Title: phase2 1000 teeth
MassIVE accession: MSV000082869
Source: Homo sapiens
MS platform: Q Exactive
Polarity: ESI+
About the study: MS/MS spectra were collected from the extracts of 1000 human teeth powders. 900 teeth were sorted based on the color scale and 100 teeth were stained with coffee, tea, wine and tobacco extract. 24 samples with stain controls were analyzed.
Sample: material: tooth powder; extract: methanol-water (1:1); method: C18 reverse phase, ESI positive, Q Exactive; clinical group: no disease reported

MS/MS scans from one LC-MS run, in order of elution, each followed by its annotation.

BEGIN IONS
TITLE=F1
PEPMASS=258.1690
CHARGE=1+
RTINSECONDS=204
111.0801 21 C7H11O+
139.0749 63 C8H11O2+
195.1373 100 C12H19O2+ (loss of CH5NO2)
223.1328 26 C13H19O3+ (loss of H2O + NH3)
241.1431 67 C13H21O4+ (loss of NH3)
258.1686 7 precursor
END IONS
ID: Ion formula C13H24NO4+; adduct and structure open. Confidence 1.00.

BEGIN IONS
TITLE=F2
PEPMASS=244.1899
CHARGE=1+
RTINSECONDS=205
81.0699 7 C6H9+
83.0855 6 C6H11+
95.0853 5 C7H11+
97.1010 5 C7H13+
163.1477 13 C12H19+ (loss of CH7NO3)
180.1742 27 C12H22N+ (loss of CH2O2 + H2O)
181.1582 6 C12H21O+ (loss of CH5NO2)
198.1847 5 C12H24NO+ (loss of CH2O2)
208.1690 6 C13H22NO+ (loss of 2 H2O)
226.1797 100 C13H24NO2+ (loss of H2O)
END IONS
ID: Ion C13H26NO3+, likely [M+H]+ of C13H25NO3; structure open. Confidence 0.99.
Chance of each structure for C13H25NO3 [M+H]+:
  13-amino-13-oxotridecanoic acid, NC(=O)CCCCCCCCCCCC(=O)O (in silico): 21%
  something else: 79%

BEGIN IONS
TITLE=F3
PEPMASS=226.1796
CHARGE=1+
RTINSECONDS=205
81.0699 19 C6H9+
83.0854 19 C6H11+
95.0853 20 C7H11+
97.1010 13 C7H13+
107.0854 15 C8H11+
121.1009 15 C9H13+
163.1477 33 C12H19+ (loss of CH5NO2)
180.1743 69 C12H22N+ (loss of CH2O2)
198.1847 11
226.1797 100 precursor
END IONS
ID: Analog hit: Brassylic acid | O=C(O)CCCCCCCCCCCC(=O)O | [M+H-H2O]+ | delta -0.9840 | +HN -O. That gives C13H24NO2+. The scaffold is a hypothesis. Possibly an in-source product of F2.

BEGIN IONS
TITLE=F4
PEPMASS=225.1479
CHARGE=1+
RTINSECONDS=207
81.0698 100 C6H9+
83.0854 42 C6H11+
95.0854 77 C7H11+
109.0646 45 C7H9O+
109.1009 76 C8H13+
121.1005 40 C9H13+
165.1267 45 C11H17O+ (loss of C2H4O2)
189.1633 49
207.0547 70
207.1374 56 C13H19O2+ (loss of H2O)
END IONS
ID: Ion formula C13H21O3+; adduct and structure open. Confidence 1.00.

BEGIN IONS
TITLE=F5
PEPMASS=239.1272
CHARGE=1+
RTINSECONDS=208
105.0333 100 C7H5O+
117.0906 4 C6H13O2+
163.0750 93 C10H11O2+ (loss of C3H8O2)
END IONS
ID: Ion C13H19O4+, likely [M+H]+ of C13H18O4; structure open. Likely class: Benzene and substituted derivatives. Confidence 0.97.

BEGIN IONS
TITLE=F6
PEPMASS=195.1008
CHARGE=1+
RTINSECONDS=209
109.9584 16
135.0800 44 C9H11O+ (loss of C2H4O2)
136.0470 8
139.0751 13 C8H11O2+ (loss of C3H4O)
149.0957 37 C10H13O+ (loss of CH2O2)
152.0829 8 C9H12O2+•
167.0699 32 C9H11O3+ (loss of C2H4)
167.1062 51 C10H15O2+ (loss of CO)
177.0906 11 C11H13O2+ (loss of H2O)
195.1010 100 precursor
END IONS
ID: Ion C11H15O3+, likely [M+H]+ of C11H14O3; structure open. Confidence 0.85.

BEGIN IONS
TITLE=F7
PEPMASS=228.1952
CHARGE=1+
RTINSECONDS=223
81.0699 39 C6H9+
83.0855 37 C6H11+
95.0853 100 C7H11+
97.1010 26 C7H13+
109.1009 64 C8H13+
119.0853 19 C9H11+
133.1008 23 C10H13+ (loss of C3H13NO2)
175.1478 72 C13H19+ (loss of 2 H2O + NH3)
193.1582 29 C13H21O+ (loss of H2O + NH3)
228.1955 14 precursor
END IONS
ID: Ion formula C13H26NO2+; adduct and structure open. Likely class: Fatty Acyls. Confidence 1.00.

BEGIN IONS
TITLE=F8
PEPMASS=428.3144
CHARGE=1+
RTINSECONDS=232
91.0540 15 C7H7+
111.1166 1 C8H15+
116.1066 3 C6H14NO+
208.1337 1 C12H18NO2+
300.1943 3 C19H26NO2+
336.2523 11 C20H34NO3+ (loss of C7H8)
428.3152 100 precursor
END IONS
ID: Ion formula C27H42NO3+; adduct and structure open. Likely class: Benzene and substituted derivatives. Confidence 1.00.

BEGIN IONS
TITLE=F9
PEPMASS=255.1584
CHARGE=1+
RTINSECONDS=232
81.0697 7 C6H9+
95.0853 13 C7H11+
109.1009 19 C8H13+
123.1163 7 C9H15+
137.0957 8 C9H13O+
139.0750 12 C8H11O2+
149.1325 12 C11H17+
151.1477 10 C11H19+
167.1424 8 C11H19O+ (loss of C3H4O3)
195.1373 100 C12H19O2+ (loss of C2H4O2)
END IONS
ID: Ion formula C14H23O4+; adduct and structure open. Confidence 0.99.

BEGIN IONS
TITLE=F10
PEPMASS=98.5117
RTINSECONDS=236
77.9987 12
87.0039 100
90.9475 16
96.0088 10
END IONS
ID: Not annotated.

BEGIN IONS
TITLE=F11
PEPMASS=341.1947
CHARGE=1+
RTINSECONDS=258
83.0491 13 C5H7O+
107.0487 44 C7H7O+
119.0700 6 C5H11O3+
149.0591 39 C9H9O2+
163.1114 26 C11H15O+
267.1219 100 C14H19O5+ (loss of C4H10O)
285.1329 5 C14H21O6+ (loss of C4H8)
323.1837 18 C18H27O5+ (loss of H2O)
341.1963 9 precursor
END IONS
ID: Ion formula C18H29O6+; adduct and structure open. Likely class: Benzene and substituted derivatives. Confidence 1.00.

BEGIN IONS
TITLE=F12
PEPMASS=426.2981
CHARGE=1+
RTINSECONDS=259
91.0540 32 C7H7+
116.1066 6 C6H14NO+
250.1793 2 C15H24NO2+
306.2413 2 C19H32NO2+
334.2365 16 C20H32NO3+ (loss of C7H8)
426.2991 100 precursor
END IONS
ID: Ion C27H40NO3+, likely [M]+ of C27H40NO3; structure open. Likely class: Benzene and substituted derivatives. Confidence 0.76.
